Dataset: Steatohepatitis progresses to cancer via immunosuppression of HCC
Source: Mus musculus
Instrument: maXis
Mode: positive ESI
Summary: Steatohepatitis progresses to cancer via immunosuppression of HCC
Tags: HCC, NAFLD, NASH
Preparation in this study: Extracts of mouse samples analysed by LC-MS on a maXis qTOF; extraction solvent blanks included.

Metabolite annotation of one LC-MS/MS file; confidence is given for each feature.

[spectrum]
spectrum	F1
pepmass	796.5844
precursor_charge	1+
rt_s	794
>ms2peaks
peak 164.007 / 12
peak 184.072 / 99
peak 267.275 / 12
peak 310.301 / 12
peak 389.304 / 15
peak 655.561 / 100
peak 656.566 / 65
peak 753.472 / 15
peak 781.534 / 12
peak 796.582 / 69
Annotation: The ion is C45H83NO8P+. Likely class: Glycerophospholipids.
Peak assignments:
184.072 C5H15NO4P+
389.304 C25H41O3+
655.561 C43H75O4+
656.566 C39H79NO4P+
796.582 C45H83NO8P+ precursor

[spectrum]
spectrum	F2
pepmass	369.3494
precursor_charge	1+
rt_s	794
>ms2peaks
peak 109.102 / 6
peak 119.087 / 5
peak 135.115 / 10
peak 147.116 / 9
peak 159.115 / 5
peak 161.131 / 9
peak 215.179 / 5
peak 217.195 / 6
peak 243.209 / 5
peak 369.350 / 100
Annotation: The ion is C27H45+. Likely class: Steroids and steroid derivatives.
Peak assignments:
109.102 C8H13+
135.115 C10H15+
147.116 C11H15+
159.115 C12H15+
161.131 C12H17+
215.179 C16H23+
217.195 C16H25+
243.209 C18H27+

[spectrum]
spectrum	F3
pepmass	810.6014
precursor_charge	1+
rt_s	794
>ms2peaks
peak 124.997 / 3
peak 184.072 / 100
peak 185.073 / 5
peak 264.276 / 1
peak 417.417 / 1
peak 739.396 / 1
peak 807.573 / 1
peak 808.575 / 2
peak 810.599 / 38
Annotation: Lipid: PC 38:4 (C46H84NO8P, [M+H]+).
Peak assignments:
184.072 C5H15NO4P+
810.599 C46H85NO8P+ precursor

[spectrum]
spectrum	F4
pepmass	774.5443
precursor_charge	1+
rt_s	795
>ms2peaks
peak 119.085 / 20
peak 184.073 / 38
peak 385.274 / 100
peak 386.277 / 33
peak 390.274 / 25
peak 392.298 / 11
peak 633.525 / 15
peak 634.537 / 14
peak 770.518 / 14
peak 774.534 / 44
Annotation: The ion is C45H77NO7P+. Likely class: Glycerophospholipids.
Peak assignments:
119.085 C9H11+
184.073 C5H15NO4P+
385.274 C25H37O3+
633.525 C43H69O3+
774.534 C45H77NO7P+ precursor

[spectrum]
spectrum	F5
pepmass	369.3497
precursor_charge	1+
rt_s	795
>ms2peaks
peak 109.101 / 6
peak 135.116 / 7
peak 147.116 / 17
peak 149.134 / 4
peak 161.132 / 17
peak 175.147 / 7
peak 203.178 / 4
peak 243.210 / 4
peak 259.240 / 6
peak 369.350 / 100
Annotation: The ion is C27H45+. Likely class: Steroids and steroid derivatives.
Peak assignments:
109.101 C8H13+
135.116 C10H15+
147.116 C11H15+
161.132 C12H17+
175.147 C13H19+
203.178 C15H23+
243.210 C18H27+
259.240 C19H31+
369.350 C27H45+ precursor

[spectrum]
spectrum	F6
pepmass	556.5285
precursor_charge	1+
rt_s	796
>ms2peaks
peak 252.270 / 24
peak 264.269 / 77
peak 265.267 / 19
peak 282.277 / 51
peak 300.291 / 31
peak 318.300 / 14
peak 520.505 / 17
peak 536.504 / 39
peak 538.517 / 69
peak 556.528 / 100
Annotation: The ion is C34H70NO4+. Likely class: Sphingolipids.
Peak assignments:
252.270 C17H34N+
264.269 C18H34N+
282.277 C18H36NO+
300.291 C18H38NO2+
318.300 C18H40NO3+
520.505 C34H66NO2+ (2 H2O lost)
538.517 C34H68NO3+ (H2O lost)
556.528 C34H70NO4+ precursor

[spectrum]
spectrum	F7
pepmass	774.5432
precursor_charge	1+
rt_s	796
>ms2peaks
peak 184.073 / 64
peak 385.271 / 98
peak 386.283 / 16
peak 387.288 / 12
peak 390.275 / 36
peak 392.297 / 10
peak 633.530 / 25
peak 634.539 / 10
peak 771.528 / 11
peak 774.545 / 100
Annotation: The ion is C45H77NO7P+. Likely class: Glycerophospholipids.
Peak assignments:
387.288 C25H39O3+
774.545 C45H77NO7P+ precursor

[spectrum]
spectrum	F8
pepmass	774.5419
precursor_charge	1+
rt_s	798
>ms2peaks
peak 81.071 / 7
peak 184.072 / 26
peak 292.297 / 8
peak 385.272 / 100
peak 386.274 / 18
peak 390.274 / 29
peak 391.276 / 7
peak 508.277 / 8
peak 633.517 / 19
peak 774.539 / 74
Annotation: The ion is C45H77NO7P+. Likely class: Glycerophospholipids.
Peak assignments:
81.071 C6H9+
184.072 C5H15NO4P+
292.297 C20H38N+
508.277 C27H43NO6P+
774.539 C45H77NO7P+ precursor

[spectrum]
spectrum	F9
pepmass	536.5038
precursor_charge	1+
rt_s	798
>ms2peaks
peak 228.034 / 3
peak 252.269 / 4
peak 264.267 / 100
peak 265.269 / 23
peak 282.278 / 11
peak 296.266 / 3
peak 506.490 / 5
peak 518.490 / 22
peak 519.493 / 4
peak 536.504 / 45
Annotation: Head-group and chain ions give ceramide: Cer 18:1;O2/16:1, C34H65NO3, [M+H]+. Double-bond positions are not determined. May be an in-source fragment of F6.
Peak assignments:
264.267 C18H34N+
282.278 C18H36NO+
506.490 C33H64NO2+ (CH2O lost)
518.490 C34H64NO2+ (H2O lost)
536.504 C34H66NO3+ precursor

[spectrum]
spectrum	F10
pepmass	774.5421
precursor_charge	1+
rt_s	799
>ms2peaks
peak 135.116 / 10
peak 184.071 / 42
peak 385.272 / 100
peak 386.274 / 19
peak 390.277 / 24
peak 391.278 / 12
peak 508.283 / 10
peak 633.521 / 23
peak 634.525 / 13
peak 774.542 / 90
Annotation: The ion is C45H77NO7P+.
Peak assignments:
135.116 C10H15+
184.071 C5H15NO4P+
508.283 C27H43NO6P+
633.521 C43H69O3+
634.525 C39H73NO3P+
774.542 C45H77NO7P+ precursor

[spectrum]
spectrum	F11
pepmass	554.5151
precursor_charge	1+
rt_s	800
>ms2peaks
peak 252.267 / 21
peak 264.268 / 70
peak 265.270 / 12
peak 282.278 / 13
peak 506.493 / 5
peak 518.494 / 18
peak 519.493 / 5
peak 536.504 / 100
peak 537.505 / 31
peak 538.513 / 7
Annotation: Level 3: C34H67NO4 | [M+H]+ | Cer 34:1;O3 or isomer. Compound class: ceramide.
Peak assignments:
252.267 C17H34N+
282.278 C18H36NO+
506.493 C33H64NO2+ (CH4O2 lost)
518.494 C34H64NO2+ (2 H2O lost)
536.504 C34H66NO3+ (H2O lost)

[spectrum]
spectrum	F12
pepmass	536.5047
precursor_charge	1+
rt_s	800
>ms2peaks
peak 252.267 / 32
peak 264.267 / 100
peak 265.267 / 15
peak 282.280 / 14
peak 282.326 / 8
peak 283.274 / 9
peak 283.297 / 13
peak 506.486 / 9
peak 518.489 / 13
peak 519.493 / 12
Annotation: Fragments are those of a ceramide. Mass fits Cer 18:1;O2/16:1, C34H65NO3, as [M+H]+. Possibly an in-source product of F11.
Peak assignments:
252.267 C17H34N+
264.267 C18H34N+
282.280 C18H36NO+
283.297 C19H39O+
506.486 C33H64NO2+ (CH2O lost)
518.489 C34H64NO2+ (H2O lost)

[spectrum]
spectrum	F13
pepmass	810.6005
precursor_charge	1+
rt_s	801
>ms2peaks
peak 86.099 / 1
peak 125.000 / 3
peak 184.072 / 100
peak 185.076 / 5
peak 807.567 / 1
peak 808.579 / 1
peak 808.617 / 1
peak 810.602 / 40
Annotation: phosphatidylcholine; PC 38:4; C46H84NO8P; [M+H]+.
Peak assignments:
184.072 C5H15NO4P+
810.602 C46H85NO8P+ precursor

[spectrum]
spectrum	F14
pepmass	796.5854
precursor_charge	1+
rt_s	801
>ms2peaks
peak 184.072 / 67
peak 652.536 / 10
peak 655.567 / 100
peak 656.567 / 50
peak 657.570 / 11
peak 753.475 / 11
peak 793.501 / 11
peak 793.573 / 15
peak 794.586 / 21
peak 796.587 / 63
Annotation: The ion is C45H83NO8P+. Likely class: Glycerophospholipids.
Peak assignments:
184.072 C5H15NO4P+
652.536 C39H75NO4P+
655.567 C43H75O4+
796.587 C45H83NO8P+ precursor

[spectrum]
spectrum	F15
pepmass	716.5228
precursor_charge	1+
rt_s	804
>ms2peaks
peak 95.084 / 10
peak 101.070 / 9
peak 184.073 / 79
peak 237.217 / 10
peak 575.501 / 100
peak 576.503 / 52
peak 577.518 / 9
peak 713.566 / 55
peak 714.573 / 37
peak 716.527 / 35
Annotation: The ion is C39H75NO8P+. Likely class: Glycerophospholipids.
Peak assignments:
95.084 C7H11+
184.073 C5H15NO4P+
575.501 C37H67O4+
576.503 C33H71NO4P+
577.518 C37H69O4+
716.527 C39H75NO8P+ precursor

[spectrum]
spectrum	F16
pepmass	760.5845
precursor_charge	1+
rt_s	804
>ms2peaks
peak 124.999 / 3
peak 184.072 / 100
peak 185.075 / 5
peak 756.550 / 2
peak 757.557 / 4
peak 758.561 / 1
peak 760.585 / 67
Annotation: [M+H]+ of PC 34:1, C42H82NO8P (rule-based lipid annotation). Sum composition; the individual chains are not resolved.
Peak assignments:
184.072 C5H15NO4P+
760.585 C42H83NO8P+ precursor

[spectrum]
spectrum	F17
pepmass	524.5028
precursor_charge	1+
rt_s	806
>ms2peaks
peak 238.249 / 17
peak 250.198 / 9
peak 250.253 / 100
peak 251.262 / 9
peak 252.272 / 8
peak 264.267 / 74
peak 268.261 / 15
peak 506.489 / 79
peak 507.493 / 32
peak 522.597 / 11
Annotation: Likely formula C33H65NO3 ([M+H]+, ion C33H66NO3+). Likely class: Sphingolipids.
Peak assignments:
250.253 C17H32N+
264.267 C18H34N+
268.261 C17H34NO+
506.489 C33H64NO2+ (H2O lost)

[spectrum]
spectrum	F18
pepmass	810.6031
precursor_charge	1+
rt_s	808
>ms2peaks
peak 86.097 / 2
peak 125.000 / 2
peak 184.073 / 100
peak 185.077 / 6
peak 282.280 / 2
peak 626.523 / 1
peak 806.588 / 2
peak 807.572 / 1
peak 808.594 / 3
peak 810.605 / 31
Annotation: Lipid: PC 38:4 (C46H84NO8P, [M+H]+).
Peak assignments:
184.073 C5H15NO4P+
810.605 C46H85NO8P+ precursor

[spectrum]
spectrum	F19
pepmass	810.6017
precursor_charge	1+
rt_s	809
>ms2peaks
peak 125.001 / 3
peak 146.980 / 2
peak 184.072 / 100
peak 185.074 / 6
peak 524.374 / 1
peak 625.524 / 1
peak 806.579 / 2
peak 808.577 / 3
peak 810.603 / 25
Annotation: Likely formula C46H84NO8P ([M+H]+, ion C46H85NO8P+).
Peak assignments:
184.072 C5H15NO4P+
810.603 C46H85NO8P+ precursor

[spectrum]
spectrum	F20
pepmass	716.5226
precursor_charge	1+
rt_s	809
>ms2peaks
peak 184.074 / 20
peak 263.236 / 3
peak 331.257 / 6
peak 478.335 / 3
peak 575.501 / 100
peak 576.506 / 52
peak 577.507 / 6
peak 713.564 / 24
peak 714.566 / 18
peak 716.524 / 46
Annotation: The ion is C39H75NO8P+.
Peak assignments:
575.501 C37H67O4+
576.506 C33H71NO4P+
716.524 C39H75NO8P+ precursor

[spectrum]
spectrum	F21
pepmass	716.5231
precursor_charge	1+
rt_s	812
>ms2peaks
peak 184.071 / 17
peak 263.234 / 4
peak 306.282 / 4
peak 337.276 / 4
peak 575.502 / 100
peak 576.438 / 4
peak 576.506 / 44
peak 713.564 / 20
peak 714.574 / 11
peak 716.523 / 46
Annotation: The ion is C39H75NO8P+. Likely class: Glycerophospholipids.
Peak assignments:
184.071 C5H15NO4P+
263.234 C18H31O+
575.502 C37H67O4+
716.523 C39H75NO8P+ precursor

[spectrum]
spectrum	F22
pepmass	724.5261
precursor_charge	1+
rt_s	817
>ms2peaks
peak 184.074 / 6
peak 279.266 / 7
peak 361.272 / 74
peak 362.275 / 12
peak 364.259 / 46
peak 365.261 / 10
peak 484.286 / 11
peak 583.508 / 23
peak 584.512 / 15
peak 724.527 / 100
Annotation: The ion is C41H75NO7P+.
Peak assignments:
279.266 C19H35O+
361.272 C23H37O3+
583.508 C39H67O3+
584.512 C35H71NO3P+
724.527 C41H75NO7P+ precursor

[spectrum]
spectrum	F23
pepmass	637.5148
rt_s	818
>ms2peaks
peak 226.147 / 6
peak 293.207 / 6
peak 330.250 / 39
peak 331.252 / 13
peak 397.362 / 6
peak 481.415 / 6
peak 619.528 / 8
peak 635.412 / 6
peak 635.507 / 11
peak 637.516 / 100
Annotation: No confident match or formula.

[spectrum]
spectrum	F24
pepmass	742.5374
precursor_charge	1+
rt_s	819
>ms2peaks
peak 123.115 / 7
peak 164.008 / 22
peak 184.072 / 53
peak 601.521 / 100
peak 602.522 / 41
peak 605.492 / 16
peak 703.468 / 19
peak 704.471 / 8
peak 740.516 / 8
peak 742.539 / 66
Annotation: The ion is C41H77NO8P+.
Peak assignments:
184.072 C5H15NO4P+
601.521 C39H69O4+
742.539 C41H77NO8P+ precursor

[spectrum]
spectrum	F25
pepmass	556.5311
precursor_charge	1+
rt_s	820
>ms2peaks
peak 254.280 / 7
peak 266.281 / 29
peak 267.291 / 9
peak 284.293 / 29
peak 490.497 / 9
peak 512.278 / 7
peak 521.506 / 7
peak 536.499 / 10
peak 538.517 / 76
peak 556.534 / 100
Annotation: [M+H]+ of C34H69NO4. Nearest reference: Cer 34:0;O3; the fit is partial.
Peak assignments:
266.281 C18H36N+
284.293 C18H38NO+
490.497 C33H64NO+ (CH6O3 lost)
538.517 C34H68NO3+ (H2O lost)

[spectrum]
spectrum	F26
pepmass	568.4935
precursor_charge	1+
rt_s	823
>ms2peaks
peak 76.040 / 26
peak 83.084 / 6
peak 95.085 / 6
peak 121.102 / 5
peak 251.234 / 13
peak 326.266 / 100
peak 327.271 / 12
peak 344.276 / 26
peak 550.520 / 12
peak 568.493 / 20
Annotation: Likely formula C34H65NO5 ([M+H]+, ion C34H66NO5+). Likely class: Carboxylic acids and derivatives.
Peak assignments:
76.040 C2H6NO2+
83.084 C6H11+
95.085 C7H11+
251.234 C17H31O+
326.266 C19H36NO3+
344.276 C19H38NO4+
568.493 C34H66NO5+ precursor
Possible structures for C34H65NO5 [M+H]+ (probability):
CC(C)CCCCCCCCCCCC(=O)OC(CCCCCCCCCCCC(C)C)CC(=O)NCC(=O)O: 0.49
CCCCCCCCCCCCCCC(CC(=O)NCC(=O)O)OC(=O)CCCCCCCCCCCC(C)C: 0.09
not listed: 0.42

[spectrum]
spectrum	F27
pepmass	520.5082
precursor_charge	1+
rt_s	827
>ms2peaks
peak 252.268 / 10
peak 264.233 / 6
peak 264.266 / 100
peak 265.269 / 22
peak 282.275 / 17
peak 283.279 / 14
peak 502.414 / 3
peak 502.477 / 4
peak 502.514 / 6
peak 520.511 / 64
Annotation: Lipid: Cer 18:1;O2/16:0 (C34H67NO3, [M+H-H2O]+).
Peak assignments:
252.268 C17H34N+
264.233 C17H30NO+
264.266 C18H34N+
282.275 C18H36NO+
520.511 C34H66NO2+ precursor

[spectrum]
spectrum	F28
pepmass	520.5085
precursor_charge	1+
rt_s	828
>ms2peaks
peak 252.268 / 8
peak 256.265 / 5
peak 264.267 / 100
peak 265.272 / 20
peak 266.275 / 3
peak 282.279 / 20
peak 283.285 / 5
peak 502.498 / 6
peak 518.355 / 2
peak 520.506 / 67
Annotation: Cer 18:1;O2/16:0, C34H67NO3, [M+H-H2O]+; ceramide by its class-specific fragments.
Peak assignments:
252.268 C17H34N+
256.265 C16H34NO+
264.267 C18H34N+
282.279 C18H36NO+
502.498 C34H64NO+ (H2O lost)
520.506 C34H66NO2+ precursor

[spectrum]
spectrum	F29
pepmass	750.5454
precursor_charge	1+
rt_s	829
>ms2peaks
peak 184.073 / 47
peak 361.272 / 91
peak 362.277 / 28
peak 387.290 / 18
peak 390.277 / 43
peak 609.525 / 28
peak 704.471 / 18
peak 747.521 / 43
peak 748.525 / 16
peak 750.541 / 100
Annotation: The ion is C43H77NO7P+.
Peak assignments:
361.272 C23H37O3+
609.525 C41H69O3+
750.541 C43H77NO7P+ precursor

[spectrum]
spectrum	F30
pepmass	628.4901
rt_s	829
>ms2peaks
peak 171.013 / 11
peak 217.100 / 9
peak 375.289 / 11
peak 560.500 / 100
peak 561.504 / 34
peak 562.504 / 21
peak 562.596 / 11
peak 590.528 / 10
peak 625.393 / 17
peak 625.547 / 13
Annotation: No confident match or formula.
